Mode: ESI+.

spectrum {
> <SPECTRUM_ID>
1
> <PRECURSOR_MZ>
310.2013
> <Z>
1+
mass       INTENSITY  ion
60.0804    0.03
79.0538    0.03
81.0695    0.03
85.0279    1.00       C4H5O2+
93.0693    0.05       C7H9+
107.0849   0.03
121.1006   0.22       C9H13+
131.0848   0.04
144.1015   0.05       C7H14NO2+
149.0955   0.17       C10H13O+
157.0488   0.09       C7H9O4+
167.1060   0.04       C10H15O2+
251.1270   0.30       C14H19O4+ loss of C3H9N
310.2017   1.00       C17H28NO4+ precursor
}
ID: [M+H]+ of CAR 10:3, C17H27NO4 (rule-based lipid annotation). Observed at 6.7 min.

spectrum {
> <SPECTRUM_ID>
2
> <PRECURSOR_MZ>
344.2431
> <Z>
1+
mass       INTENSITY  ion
84.0804    0.03
99.0435    0.25       C5H7O2+
112.0752   0.08       C6H10NO+
115.0748   0.21       C6H11O2+
144.1013   1.00       C7H14NO2+
280.1898   0.07       C16H26NO3+ loss of C2H8O2
285.1688   0.07       C15H25O5+ loss of C3H9N
308.2581   0.04
312.2171   0.04
326.2318   0.10       C18H32NO4+ loss of H2O
326.2681   0.18
329.0653   0.04
344.2424   0.96       C18H34NO5+ precursor
}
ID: The ion is C18H34NO5+. Observed at 6.7 min.

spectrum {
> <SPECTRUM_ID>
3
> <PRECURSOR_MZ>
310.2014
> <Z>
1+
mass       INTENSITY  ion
60.0803    0.03
79.0538    0.04       C6H7+
85.0279    1.00       C4H5O2+
93.0694    0.05       C7H9+
107.0485   0.03
107.0851   0.03
121.1007   0.23       C9H13+
131.0852   0.04       C10H11+
144.1018   0.06       C7H14NO2+
149.0957   0.18       C10H13O+
157.0491   0.10       C7H9O4+
167.1062   0.05       C10H15O2+
251.1273   0.31       C14H19O4+ loss of C3H9N
310.2036   0.95
}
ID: Lipid: CAR 10:3 (C17H27NO4, [M+H]+). Observed at 6.7 min.

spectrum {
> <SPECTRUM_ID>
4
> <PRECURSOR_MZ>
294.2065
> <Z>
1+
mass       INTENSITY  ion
74.0596    0.17       C3H8NO+
276.1964   0.01
294.2058   1.00       C17H28NO3+ precursor
}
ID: Ion C17H28NO3+, likely [M+H]+ of C17H27NO3; structure open. Class: Prenol lipids. Observed at 6.8 min.
Structure candidates for C17H27NO3 [M+H]+, most likely first: 0.16 C=C1CCCC2(C)CC3OC(=O)C(CNCCO)C3CC12 (in silico); 0.84 none of these

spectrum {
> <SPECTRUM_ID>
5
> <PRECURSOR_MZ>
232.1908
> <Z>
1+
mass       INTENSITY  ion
70.0647    0.04       C4H8N+
88.0752    1.00       C4H10NO+
89.0783    0.03
106.0857   0.20       C4H12NO2+
171.1374   0.87       C10H19O2+ loss of C2H7NO
172.1408   0.06
232.1900   0.48       C12H26NO3+ precursor
}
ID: Level 3: related to the [M+H]+ ion of Lauryl diethanolamide, CCCCCCCCCCCC(=O)N(CCO)CCO, with -C4H8 (-56.0626 Da). Likely C12H25NO3, observed as [M+H]+. Likely change: C4H8 fewer (shorter chain). Treat the relationship as a lead only. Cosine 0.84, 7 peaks. Observed at 6.8 min.

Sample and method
Source given for the study: environmental samples
Instrument: LTQ Orbitrap Elite
Sample metadata: site: Tijuana River; setting: river water (Tijuana River); latitude and longitude as deposited: 32.55 N, 117.08 W; method: LC-MS/MS positive mode, LTQ Orbitrap Elite; extract: PPL solid-phase extraction; material: seawater or river water
Data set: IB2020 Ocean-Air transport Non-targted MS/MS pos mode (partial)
